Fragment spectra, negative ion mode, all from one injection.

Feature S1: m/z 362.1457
59.0138, 100 (C2H3O2-)
61.9881, 3
71.0138, 26 (C3H3O2-)
85.0296, 5 (C4H5O2-)
89.0244, 31 (C3H5O3-)
101.0245, 11 (C4H5O3-)
113.0246, 12 (C5H5O3-)
119.0349, 13 (C4H7O4-)
122.0612, 39 (C7H8NO-)
143.0349, 4
161.0452, 7 (C6H9O5-)
179.0563, 14 (C6H11O6-)
182.9933, 3
327.0478, 3
Result: Composition C15H24NO9-; not identified further. CE 27.5.

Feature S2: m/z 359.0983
59.0138, 11 (C2H3O2-)
71.0138, 5 (C3H3O2-)
138.0323, 6
151.0402, 10 (C8H7O3-)
152.0480, 24 (C8H8O3-•)
153.0559, 25 (C8H9O3-)
178.0272, 39 (C9H6O4-•)
196.0378, 100 (C9H8O5-•)
197.0427, 9
197.1187, 6 (C11H17O3-)
241.1083, 8 (C12H17O5-)
341.0875, 6
344.1266, 6
359.0984, 94 (C15H19O10- precursor)
Result: C15H19O10-; most likely C15H20O10 as [M-H]-. No structure assigned. CE 27.5.

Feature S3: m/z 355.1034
59.0138, 8 (C2H3O2-)
71.0137, 4
85.0295, 7 (C4H5O2-)
132.0219, 8
134.0374, 63 (C8H6O2-•)
137.0245, 8 (C7H5O3-)
149.0609, 19 (C9H9O2-)
160.0166, 39
175.0400, 55 (C10H7O3-)
176.0439, 5
178.0271, 32 (C9H6O4-•)
193.0506, 100 (C10H9O4-)
194.0542, 7
209.0304, 4
Result: [M-H]- of C16H20O9: Feruloyl Hexoside, COc1cc(C=CC(=O)OC2OC(CO)C(O)C(O)C2O)ccc1O, or an isomer much like it. CE 27.5.
Candidates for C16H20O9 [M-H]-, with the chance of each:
- Feruloyl Hexoside, COc1cc(C=CC(=O)OC2OC(CO)C(O)C(O)C2O)ccc1O 40%
- none of these 60%

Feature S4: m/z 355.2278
122.0373, 12 (C7H6O2-•)
135.0453, 30 (C8H7O2-)
163.1128, 59 (C11H15O-)
164.0842, 18 (C10H12O2-•)
177.0921, 79 (C11H13O2-)
178.0997, 23 (C11H14O2-•)
179.1076, 88 (C11H15O2-)
191.1074, 16 (C12H15O2-)
193.0869, 11 (C11H13O3-)
298.1572, 57
337.2171, 49 (C23H29O2- (H2O lost))
340.2041, 90 (C22H28O3-•)
341.2071, 13
355.2279, 100 (C23H31O3- precursor)
Result: C23H31O3-; most likely C23H32O3 as [M-H]-. No structure assigned. CE 27.5.

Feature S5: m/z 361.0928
59.0138, 12 (C2H3O2-)
72.9931, 20 (C2HO3-)
195.0817, 10 (C14H11O-)
197.0609, 27 (C13H9O2-)
207.0818, 10 (C15H11O-)
219.0816, 17 (C16H11O-)
225.0917, 13
235.0763, 9 (C16H11O2-)
237.0918, 32 (C16H13O2-)
253.0868, 32 (C16H13O3-)
281.0819, 22 (C17H13O4- (CH4O4 lost))
315.0873, 71 (C17H15O6- (CH2O2 lost))
343.0821, 48 (C18H15O7- (H2O lost))
361.0930, 100 (C18H17O8- precursor)
Result: Composition C18H17O8-; not identified further. CE 27.5.

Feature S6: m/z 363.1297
59.0138, 93 (C2H3O2-)
71.0138, 60 (C3H3O2-)
72.9929, 10 (C2HO3-)
73.0294, 12 (C3H5O2-)
85.0294, 17 (C4H5O2-)
89.0245, 52 (C3H5O3-)
101.0245, 30 (C4H5O3-)
113.0247, 23 (C5H5O3-)
119.0352, 19 (C4H7O4-)
139.0765, 100 (C8H11O2-)
157.0867, 9 (C8H13O3-)
165.0556, 14 (C9H9O3-)
183.0662, 76 (C9H11O4-)
201.0767, 18 (C9H13O5-)
Result: C15H23O10-; most likely C15H24O10 as [M-H]-. No structure assigned. CE 27.5.

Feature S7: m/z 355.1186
59.0138, 15 (C2H3O2-)
71.0138, 100 (C3H3O2-)
119.0502, 43 (C8H7O-)
147.0451, 14 (C9H7O2-)
191.0866, 11 (C15H11-)
205.1022, 31 (C16H13-)
207.1178, 64 (C16H15-)
208.1211, 6
209.0968, 6
233.0971, 5 (C17H13O-)
251.1075, 24
295.0974, 90 (C18H15O4- (C2H4O2 lost))
296.1001, 10
313.1081, 8 (C18H17O5- (C2H2O lost))
Result: Composition C20H19O6-; not identified further. CE 27.5.

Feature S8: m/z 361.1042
59.0138, 9 (C2H3O2-)
120.0456, 45 (C7H6NO-)
148.0405, 26 (C8H6NO2-)
149.0484, 18 (C8H7NO2-•)
179.0350, 8 (C9H7O4-)
181.0382, 23 (C8H7NO4-•)
201.1135, 8
212.1078, 16 (C14H14NO-)
240.0898, 7
255.1140, 57 (C15H15N2O2-)
273.1248, 14 (C15H17N2O3- (C2O4 lost))
299.1041, 13 (C16H15N2O4- (CH2O3 lost))
343.0935, 12 (C17H15N2O6- (H2O lost))
361.1035, 100 (C17H17N2O7- precursor)
Result: Ion formula probably C17H17N2O7-. CE 27.5.

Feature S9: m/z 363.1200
59.0138, 34 (C2H3O2-)
71.0139, 21 (C3H3O2-)
101.0244, 18 (C4H5O3-)
124.0406, 27 (C6H6NO2-)
144.0456, 34 (C9H6NO-)
146.0612, 26 (C9H8NO-)
154.0510, 65 (C7H8NO3-)
156.0666, 100 (C7H10NO3-)
162.0561, 28 (C9H8NO2-)
165.0555, 24 (C9H9O3-)
178.0511, 23 (C9H8NO3-)
271.1090, 16 (C15H15N2O3- (C2H4O4 lost))
301.1187, 33
319.1304, 22 (C16H19N2O5- (CO2 lost))
Result: Ion formula probably C17H19N2O7-. CE 27.5.

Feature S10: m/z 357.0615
121.0295, 100 (C7H5O2-)
122.0328, 4
165.0194, 1
180.0580, 2
181.0659, 7 (C13H9O-)
225.0557, 6 (C14H9O3-)
313.0715, 7 (C17H13O6- (CO2 lost))
314.0747, 1
357.0613, 29 (C18H13O8- precursor)
Result: C18H13O8-; most likely C18H14O8 as [M-H]-. No structure assigned. CE 27.5.
Candidates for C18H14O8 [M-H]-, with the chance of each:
- 4-[2-(4-carboxybenzoyl)oxyethoxycarbonyl]benzoic acid, O=C(O)c1ccc(C(=O)OCCOC(=O)c2ccc(C(=O)O)cc2)cc1 30%
- 3-[2-(3-carboxybenzoyl)oxyethoxycarbonyl]benzoic acid, O=C(O)c1cccc(C(=O)OCCOC(=O)c2cccc(C(=O)O)c2)c1 5%
- none of these 65%

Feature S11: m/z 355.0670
57.0345, 14
59.0138, 9 (C2H3O2-)
71.0138, 9 (C3H3O2-)
75.0086, 3 (C2H3O3-)
84.0218, 2
85.0295, 100 (C4H5O2-)
86.0329, 2
87.0088, 3 (C3H3O3-)
119.0502, 4
129.0194, 10
147.0296, 8 (C5H7O5-)
163.0399, 3 (C9H7O3-)
191.0198, 28 (C6H7O7-)
209.0302, 52 (C6H9O8-)
Result: C15H16O10, [M-H]-: Coumaroyl + C6H9O8 or an isomer (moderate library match). O=C(C=Cc1ccc(O)cc1)OC(C(=O)O)C(O)C(O)C(O)C(=O)O. CE 27.5.

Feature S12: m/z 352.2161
59.0136, 5 (C2H3O2-)
61.9882, 3
79.9573, 11
95.9523, 5
96.9601, 96 (HO4S-)
152.0023, 5 (C3H6NO4S-)
191.0560, 2
308.1904, 4 (C14H30NO4S- (C2H4O lost))
352.2162, 100 (C16H34NO5S- precursor)
Result: C16H34NO5S-; most likely C16H35NO5S as [M-H]-. No structure assigned. CE 27.5.
Candidates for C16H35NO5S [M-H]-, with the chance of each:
- CCCCCCCCCCCCN(CCO)CCOS(=O)(=O)O (in silico) 20%
- none of these 80%

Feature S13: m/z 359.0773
68.9982, 6 (C3HO2-)
69.0346, 6 (C4H5O-)
71.0138, 12 (C3H3O2-)
83.0140, 11 (C4H3O2-)
97.0295, 6 (C5H5O2-)
103.0554, 6 (C8H7-)
111.0088, 15 (C5H3O3-)
125.0244, 6 (C6H5O3-)
147.0453, 100 (C9H7O2-)
148.0488, 7
165.0192, 5 (C8H5O4-)
183.0302, 4 (C8H7O5-)
211.0250, 7 (C9H7O6-)
359.0773, 21 (C18H15O8- precursor)
Result: C18H15O8-; most likely C18H16O8 as [M-H]-. No structure assigned. CE 27.5.

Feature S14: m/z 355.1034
59.0138, 9 (C2H3O2-)
71.0138, 5 (C3H3O2-)
85.0296, 3
89.0243, 3
132.0217, 14
134.0375, 10
160.0165, 69
161.0198, 4
175.0399, 100 (C10H7O3-)
176.0437, 7
193.0505, 15 (C10H9O4-)
217.0507, 6 (C12H9O4-)
235.0605, 3
355.1033, 5 (C16H19O9- precursor)
Result: C16H19O9-; most likely C16H20O9 as [M-H]-. No structure assigned. CE 27.5.
Candidates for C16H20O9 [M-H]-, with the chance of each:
- COc1cc(C=CC(=O)OC2C(O)OC(CO)C(O)C2O)ccc1O 47%
- HY-N2723, COc1cc(C=CC(=O)OCC2OC(O)C(O)C(O)C2O)ccc1O 4%
- Feruloyl Hexoside, COc1cc(C=CC(=O)OC2OC(CO)C(O)C(O)C2O)ccc1O 4%
- none of these 45%

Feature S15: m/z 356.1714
59.0138, 8 (C2H3O2-)
61.9883, 100
121.0295, 17 (C7H5O2-)
127.0043, 4 (C5H3O4-)
Result: Composition C17H26NO7-; not identified further. CE 27.5.

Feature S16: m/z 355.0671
55.0188, 3
57.0345, 16
59.0138, 10 (C2H3O2-)
71.0137, 9 (C3H3O2-)
84.0218, 2
85.0295, 100 (C4H5O2-)
86.0330, 3
87.0089, 3 (C3H3O3-)
119.0505, 5
129.0195, 10
147.0300, 7 (C5H7O5-)
163.0392, 2
191.0198, 29 (C6H7O7-)
209.0302, 45 (C6H9O8-)
Result: Tentative: Coumaroyl + C6H9O8 (C15H16O10, [M-H]-), O=C(C=Cc1ccc(O)cc1)OC(C(=O)O)C(O)C(O)C(O)C(=O)O, or a close isomer. CE 27.5.

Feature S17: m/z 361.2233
57.0345, 7 (C3H5O-)
59.0138, 49 (C2H3O2-)
71.0138, 9 (C3H3O2-)
101.0245, 6 (C4H5O3-)
125.0972, 7 (C8H13O-)
139.1130, 10 (C9H15O-)
183.1027, 9 (C10H15O3-)
199.1341, 5 (C11H19O3-)
211.1702, 5 (C13H23O2-)
243.1236, 23 (C12H19O5-)
301.2019, 23 (C16H29O5- (C2H4O2 lost))
319.2124, 100 (C16H31O6- (C2H2O lost))
320.2160, 11
361.2238, 41 (C18H33O7- precursor)
Result: Composition C18H33O7-; not identified further. CE 27.5.

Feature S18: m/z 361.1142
59.0138, 100 (C2H3O2-)
61.9883, 56
67.0190, 24 (C4H3O-)
71.0138, 46 (C3H3O2-)
72.9753, 25
85.0294, 25 (C4H5O2-)
89.0246, 27 (C3H5O3-)
101.0247, 22 (C4H5O3-)
111.0088, 60 (C5H3O3-)
113.0245, 37 (C5H5O3-)
123.0089, 94
138.0323, 62 (C7H6O3-•)
139.0407, 24 (C7H7O3-)
249.0615, 51 (C9H13O8-)
Result: Composition C15H21O10-; not identified further. CE 27.5.

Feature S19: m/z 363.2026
59.0138, 14 (C2H3O2-)
71.0138, 21 (C3H3O2-)
73.0295, 3 (C3H5O2-)
83.0138, 3 (C4H3O2-)
85.0296, 5 (C4H5O2-)
89.0245, 4 (C3H5O3-)
101.0244, 6 (C4H5O3-)
113.0246, 3 (C5H5O3-)
141.1288, 2 (C9H17O-)
183.1388, 3 (C11H19O2-)
201.1497, 26 (C11H21O3-)
202.1534, 2
345.1919, 4 (C17H29O7- (H2O lost))
363.2023, 100 (C17H31O8- precursor)
Result: C17H31O8-; most likely C17H32O8 as [M-H]-. No structure assigned. CE 27.5.

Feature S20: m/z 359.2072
57.0345, 8 (C3H5O-)
59.0138, 26 (C2H3O2-)
69.0346, 6 (C4H5O-)
73.0294, 4 (C3H5O2-)
123.0817, 3
129.0922, 16 (C7H13O2-)
155.1075, 3
185.0094, 2
241.1081, 3
299.1861, 19
315.1596, 13
317.1967, 100 (C16H29O6- (C2H2O lost))
318.1999, 12
359.2073, 28 (C18H31O7- precursor)
Result: Composition C18H31O7-; not identified further. CE 27.5.

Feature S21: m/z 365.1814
59.0138, 100 (C2H3O2-)
71.0138, 45 (C3H3O2-)
72.9930, 5 (C2HO3-)
85.0295, 10 (C4H5O2-)
89.0244, 55 (C3H5O3-)
95.0139, 4 (C5H3O2-)
101.0244, 36 (C4H5O3-)
113.0246, 20 (C5H5O3-)
119.0350, 25 (C4H7O4-)
161.0456, 4 (C6H9O5-)
179.0561, 4 (C6H11O6-)
185.1179, 6
203.1289, 6
365.1815, 76 (C16H29O9- precursor)
Result: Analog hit: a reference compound | CC1=C(COC2OC(CO)C(O)C(O)C2O)C(C(CO)C(=O)O)CC1 | [M-H]- | delta +4.0313 | +H4. Likely C16H30O9, observed as [M-H]-. Most simply four more hydrogens, position undetermined. CE 27.5.

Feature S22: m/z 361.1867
59.0138, 17 (C2H3O2-)
71.0138, 12 (C3H3O2-)
73.0294, 5 (C3H5O2-)
83.0138, 5 (C4H3O2-)
85.0295, 8 (C4H5O2-)
89.0244, 2 (C3H5O3-)
99.0085, 2 (C4H3O3-)
101.0244, 10 (C4H5O3-)
113.0245, 4 (C5H5O3-)
139.1129, 3 (C9H15O-)
153.1282, 2 (C10H17O-)
199.1340, 12 (C11H19O3-)
319.2123, 4
361.1866, 100 (C17H29O8- precursor)
Result: C17H29O8-; most likely C17H30O8 as [M-H]-. No structure assigned. CE 27.5.

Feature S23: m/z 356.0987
59.0138, 2
71.0137, 2
106.0663, 100 (C7H8N-)
107.0696, 5
108.0819, 6 (C7H10N-)
113.0245, 2
150.0561, 50 (C8H8NO2-)
151.0593, 3
164.0717, 10 (C9H10NO2-)
192.0665, 7 (C10H10NO3-)
194.0458, 28 (C9H8NO4-)
236.0559, 4
296.0779, 3
356.0977, 6 (C15H18NO9- precursor)
Result: C15H18NO9-; most likely C15H19NO9 as [M-H]-. No structure assigned. Likely class: Pyridines and derivatives. CE 27.5.

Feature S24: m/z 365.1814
55.0187, 1 (C3H3O-)
59.0138, 16 (C2H3O2-)
71.0138, 10 (C3H3O2-)
73.0294, 4 (C3H5O2-)
83.0139, 4 (C4H3O2-)
85.0295, 4 (C4H5O2-)
89.0244, 4 (C3H5O3-)
99.0088, 1 (C4H3O3-)
101.0245, 10 (C4H5O3-)
113.0245, 4 (C5H5O3-)
119.0350, 1 (C4H7O4-)
157.1233, 6 (C9H17O2-)
203.1287, 14 (C10H19O4-)
365.1814, 100 (C16H29O9- precursor)
Result: C16H29O9-; most likely C16H30O9 as [M-H]-. No structure assigned. CE 27.5.

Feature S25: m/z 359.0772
59.0139, 6 (C2H3O2-)
68.9983, 5 (C3HO2-)
69.0345, 8 (C4H5O-)
71.0138, 11 (C3H3O2-)
83.0140, 10 (C4H3O2-)
97.0294, 5 (C5H5O2-)
103.0554, 6 (C8H7-)
111.0088, 15 (C5H3O3-)
147.0452, 100 (C9H7O2-)
148.0485, 5
167.0347, 5 (C8H7O4-)
211.0238, 4
317.1966, 7
359.0773, 24 (C18H15O8- precursor)
Result: C18H15O8-; most likely C18H16O8 as [M-H]-. No structure assigned. CE 27.5.

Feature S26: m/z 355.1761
59.0138, 26 (C2H3O2-)
69.0345, 3
72.9931, 5 (C2HO3-)
73.0295, 3
83.0503, 5 (C5H7O-)
85.0295, 5 (C4H5O2-)
99.0451, 3
111.0451, 2
120.9966, 54
145.0871, 5 (C7H13O3-)
295.1550, 18 (C16H23O5- (C2H4O2 lost))
313.1656, 100 (C16H25O6- (C2H2O lost))
314.1688, 11
355.1760, 9 (C18H27O7- precursor)
Result: Composition C18H27O7-; not identified further. CE 27.5.

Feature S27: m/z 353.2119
79.9575, 1
96.9601, 9
163.1129, 98 (C11H15O-)
164.1161, 7
177.0921, 73 (C11H13O2-)
178.0955, 5
353.2117, 100 (C23H29O3- precursor)
Result: C23H29O3-; most likely C23H30O3 as [M-H]-. No structure assigned. CE 27.5.
Candidates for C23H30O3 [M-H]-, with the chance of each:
- Cc1cc(Cc2cc(C)cc(C(C)(C)C=O)c2O)c(O)c(C(C)(C)C)c1 (in silico) 10%
- Cc1cc(C(C)(C)C)cc(Cc2cc(C(C)(C)C)cc(C=O)c2O)c1O 9%
- Cc1cc(Cc2cc(C=O)cc(C(C)(C)C)c2O)c(O)c(C(C)(C)C)c1 (in silico) 4%
- bis(3-tert-butyl-2-hydroxy-5-methylphenyl)methanone, Cc1cc(C(=O)c2cc(C)cc(C(C)(C)C)c2O)c(O)c(C(C)(C)C)c1 3%
- none of these 74%

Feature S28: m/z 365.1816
58.0060, 3
59.0138, 100 (C2H3O2-)
71.0138, 43 (C3H3O2-)
72.9932, 4
85.0296, 9 (C4H5O2-)
89.0244, 50 (C3H5O3-)
95.0140, 4
101.0245, 32 (C4H5O3-)
113.0246, 19 (C5H5O3-)
119.0350, 28 (C4H7O4-)
179.0564, 5 (C6H11O6-)
185.1189, 4
203.1294, 4
365.1820, 50 (C16H29O9- precursor)
Result: Composition C16H29O9-; not identified further. Likely class: Fatty Acyls. CE 27.5.

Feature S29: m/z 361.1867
59.0138, 17 (C2H3O2-)
71.0138, 12 (C3H3O2-)
73.0294, 5 (C3H5O2-)
83.0138, 5 (C4H3O2-)
85.0295, 8 (C4H5O2-)
89.0244, 2 (C3H5O3-)
99.0085, 2 (C4H3O3-)
101.0244, 10 (C4H5O3-)
113.0245, 4 (C5H5O3-)
139.1129, 3 (C9H15O-)
153.1282, 2 (C10H17O-)
199.1340, 12 (C11H19O3-)
319.2123, 4
361.1866, 100 (C17H29O8- precursor)
Result: C17H29O8-; most likely C17H30O8 as [M-H]-. No structure assigned. CE 27.5.

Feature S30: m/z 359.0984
59.0138, 3
71.0137, 2
95.0140, 4
123.0089, 45
124.0124, 2
138.0323, 55 (C7H6O3-•)
139.0355, 2
153.0196, 2
153.0558, 18 (C8H9O3-)
166.9987, 13
182.0222, 42 (C8H6O5-•)
197.0456, 100 (C9H9O5-)
198.0490, 6
359.0979, 2 (C15H19O10- precursor)
Result: C15H19O10-; most likely C15H20O10 as [M-H]-. No structure assigned. CE 27.5.

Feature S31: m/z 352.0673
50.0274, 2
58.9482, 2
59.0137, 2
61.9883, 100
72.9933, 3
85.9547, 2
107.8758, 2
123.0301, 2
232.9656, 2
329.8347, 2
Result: Formula only (level 4): ion C15H14NO9-; adduct uncertain. CE 27.5.

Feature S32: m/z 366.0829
71.0139, 2
87.0088, 2
122.0611, 2
132.0456, 5 (C8H6NO-)
150.0559, 6 (C8H8NO2-)
159.0325, 19 (C9H5NO2-•)
160.0404, 100 (C9H6NO2-)
161.0438, 7
204.0302, 6 (C10H6NO4-)
312.1097, 3
322.0930, 14 (C15H16NO7- (CO2 lost))
330.1197, 7
331.0834, 2
366.0826, 12 (C16H16NO9- precursor)
Result: C16H16NO9-; most likely C16H17NO9 as [M-H]-. No structure assigned. CE 27.5.
Candidates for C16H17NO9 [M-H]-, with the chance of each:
- Xanthurenate-8-O-glucoside, O=C(O)c1cc(O)c2cccc(OC3OC(CO)C(O)C(O)C3O)c2n1 35%
- Zeanoside B, O=C(O)c1cc(=O)[nH]c2c(OC3OC(CO)C(O)C(O)C3O)cccc12 16%
- O=C(O)c1cc(OC2OC(CO)C(O)C(O)C2O)nc2c(O)cccc12 (in silico) 3%
- none of these 46%

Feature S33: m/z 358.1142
59.0138, 9 (C2H3O2-)
108.0820, 100 (C7H10N-)
147.0452, 5 (C9H7O2-)
152.0717, 77 (C8H10NO2-)
166.0873, 15 (C9H12NO2-)
175.0402, 6 (C10H7O3-)
190.0636, 6
194.0822, 9 (C10H12NO3-)
196.0616, 54 (C9H10NO4-)
208.0746, 5
223.0976, 6 (C12H15O4-)
238.0724, 9 (C11H12NO5-)
317.1967, 17
358.1138, 5 (C15H20NO9- precursor)
Result: C15H20NO9-; most likely C15H21NO9 as [M-H]-. No structure assigned. CE 27.5.

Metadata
Species named by the depositors: Euonymus alatus
Instrument: Q Exactive
Dataset: Reference metabolome of Euonymus alatus, several tissues, redundant spectra removed
